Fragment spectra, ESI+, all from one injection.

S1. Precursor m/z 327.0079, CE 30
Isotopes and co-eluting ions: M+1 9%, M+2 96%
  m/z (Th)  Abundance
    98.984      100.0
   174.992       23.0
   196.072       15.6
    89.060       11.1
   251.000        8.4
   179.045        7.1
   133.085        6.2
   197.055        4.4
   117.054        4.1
Composition C9H19Cl3O4P+; not identified further. Likely class: Organic phosphoric acids and derivatives. tR 6.3 min.
Ranked candidates for C9H18Cl3O4P [M+H]+: Tris(1-chloro-2-propyl)phosphate, CC(CCl)OP(=O)(OC(C)CCl)OC(C)CCl: 0.28 | bis(1-chloropropan-2-yl) 2-chloropropyl phosphate, CC(Cl)COP(=O)(OC(C)CCl)OC(C)CCl: 0.05 | Tris(2-chloropropyl) phosphate, CC(Cl)COP(=O)(OCC(C)Cl)OCC(C)Cl: 0.04 | other: 0.63

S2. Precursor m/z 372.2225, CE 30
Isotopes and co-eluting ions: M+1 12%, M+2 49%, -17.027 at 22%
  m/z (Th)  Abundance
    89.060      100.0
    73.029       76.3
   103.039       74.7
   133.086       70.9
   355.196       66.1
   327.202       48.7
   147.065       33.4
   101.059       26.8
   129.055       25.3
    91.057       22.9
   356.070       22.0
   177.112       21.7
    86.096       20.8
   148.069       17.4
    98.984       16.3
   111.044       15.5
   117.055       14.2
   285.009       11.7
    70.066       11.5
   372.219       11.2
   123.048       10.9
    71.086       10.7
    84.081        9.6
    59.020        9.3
Tentative composition C15H34NO9+. tR 6.3 min.

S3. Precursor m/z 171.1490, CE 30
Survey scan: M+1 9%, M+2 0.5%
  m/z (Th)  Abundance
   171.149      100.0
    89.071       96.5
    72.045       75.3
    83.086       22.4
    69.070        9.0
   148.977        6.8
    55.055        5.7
Likely formula C9H18N2O ([M+H]+, ion C9H19N2O+). tR 6.3 min.
Ranked candidates for C9H18N2O [M+H]+: 3-Cyclohexyl-1,1-dimethylurea, CN(C)C(=O)NC1CCCCC1: 0.28 | other: 0.72

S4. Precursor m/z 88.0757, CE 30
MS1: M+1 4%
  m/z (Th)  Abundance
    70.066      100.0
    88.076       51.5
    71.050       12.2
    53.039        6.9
Fragment formulas: 71.050 C4H7O+, 70.066 C4H8N+, 53.039 C4H5+. Likely formula C4H9NO ([M+H]+, ion C4H10NO+). tR 6.4 min.
Ranked candidates for C4H9NO [M+H]+: 3-iminobutan-2-ol, CC(=N)C(C)O: 0.13 | 4-iminobutan-2-ol, CC(O)CC=N: 0.08 | 4-iminobutan-1-ol, N=CCCCO: 0.05 | other: 0.74

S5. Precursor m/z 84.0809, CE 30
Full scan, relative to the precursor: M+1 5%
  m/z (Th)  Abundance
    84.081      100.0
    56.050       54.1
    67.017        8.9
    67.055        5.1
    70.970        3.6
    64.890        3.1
Fragments: 67.055 C5H7+, 56.050 C3H6N+. Composition C5H10N+; not identified further. May be an in-source fragment. tR 6.4 min.

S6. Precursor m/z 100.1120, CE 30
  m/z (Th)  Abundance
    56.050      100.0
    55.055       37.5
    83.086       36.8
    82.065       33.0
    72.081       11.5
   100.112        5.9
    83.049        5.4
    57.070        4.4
Fragment formulas: 56.050 C3H6N+, 55.055 C4H7+. Likely formula C6H13N ([M+H]+, ion C6H14N+). Likely class: Organonitrogen compounds. tR 6.4 min.
Ranked candidates for C6H13N [M+H]+: Cyclohexylamine, NC1CCCCC1: 0.45 | other: 0.55

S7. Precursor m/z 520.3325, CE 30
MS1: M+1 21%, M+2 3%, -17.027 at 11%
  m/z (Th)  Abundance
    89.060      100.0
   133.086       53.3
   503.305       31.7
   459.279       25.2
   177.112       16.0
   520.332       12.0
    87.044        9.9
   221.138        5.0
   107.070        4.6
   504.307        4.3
Assigned ions: 503.305 C22H47O12+, 177.112 C8H17O4+, 89.060 C4H9O2+. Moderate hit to undecaethylene glycol, OCCOCCOCCOCCOCCOCCOCCOCCOCCOCCOCCO; C22H46O12 as [M+NH4]+. The formula is firmer than the structure. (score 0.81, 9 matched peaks). tR 6.4 min.

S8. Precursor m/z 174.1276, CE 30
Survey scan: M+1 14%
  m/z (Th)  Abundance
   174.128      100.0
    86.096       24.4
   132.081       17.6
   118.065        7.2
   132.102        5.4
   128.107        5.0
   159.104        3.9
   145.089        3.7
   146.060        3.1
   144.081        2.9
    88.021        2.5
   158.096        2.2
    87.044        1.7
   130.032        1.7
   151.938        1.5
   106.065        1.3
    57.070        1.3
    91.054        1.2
Fragments: 132.081 C9H10N+, 86.096 C5H12N+. Composition C12H16N+; not identified further. tR 6.5 min.
Ranked candidates for C12H15N [M+H]+: 2,2,4-Trimethyl-1,2-dihydroquinoline, CC1=CC(C)(C)Nc2ccccc21: 0.35 | other: 0.65

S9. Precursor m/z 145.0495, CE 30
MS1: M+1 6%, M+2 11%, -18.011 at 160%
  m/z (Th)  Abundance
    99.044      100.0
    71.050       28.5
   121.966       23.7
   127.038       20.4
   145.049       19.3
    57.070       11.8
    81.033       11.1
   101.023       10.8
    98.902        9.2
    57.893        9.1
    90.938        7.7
Composition C6H9O4+; not identified further. May be an in-source fragment. tR 6.5 min.

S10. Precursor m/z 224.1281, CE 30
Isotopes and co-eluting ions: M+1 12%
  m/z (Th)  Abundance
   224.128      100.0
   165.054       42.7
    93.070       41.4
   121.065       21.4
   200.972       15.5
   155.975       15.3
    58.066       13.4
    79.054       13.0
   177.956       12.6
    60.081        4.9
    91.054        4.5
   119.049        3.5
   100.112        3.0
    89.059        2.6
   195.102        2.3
Peaks explained: 165.054 C9H9O3+, 121.065 C8H9O+, 93.070 C7H9+, 58.066 C3H8N+. Composition C12H18NO3+; not identified further. tR 6.5 min.

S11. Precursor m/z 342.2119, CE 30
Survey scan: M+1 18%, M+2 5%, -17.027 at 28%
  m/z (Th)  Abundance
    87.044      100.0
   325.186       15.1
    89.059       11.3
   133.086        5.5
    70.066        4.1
Main product ions: 325.186 C14H29O8+, 87.044 C4H7O2+. Likely formula C14H28O8 ([M+NH4]+, ion C14H32NO8+). tR 6.5 min.
Ranked candidates for C14H28O8 [M+NH4]+: COCCOCCOCCOCCOCCOCC(=O)OC: 0.19 | formylmethyl hexaethylene glycol, O=CCOCCOCCOCCOCCOCCOCCO: 0.04 | COC(=O)CCOCCOCCOCCOCCOCCO: 0.04 | other: 0.73

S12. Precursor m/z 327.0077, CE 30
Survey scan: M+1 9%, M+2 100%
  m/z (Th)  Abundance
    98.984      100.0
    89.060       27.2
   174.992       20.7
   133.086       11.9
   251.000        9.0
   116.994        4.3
Composition C9H19Cl3O4P+; not identified further. tR 6.5 min.
Ranked candidates for C9H18Cl3O4P [M+H]+: Tris(1-chloro-2-propyl)phosphate, CC(CCl)OP(=O)(OC(C)CCl)OC(C)CCl: 0.28 | bis(1-chloropropan-2-yl) 2-chloropropyl phosphate, CC(Cl)COP(=O)(OC(C)CCl)OC(C)CCl: 0.05 | Tris(2-chloropropyl) phosphate, CC(Cl)COP(=O)(OCC(C)Cl)OCC(C)Cl: 0.04 | other: 0.63

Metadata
MS platform: Thermo Scientific Q Exactive Plus
Accession: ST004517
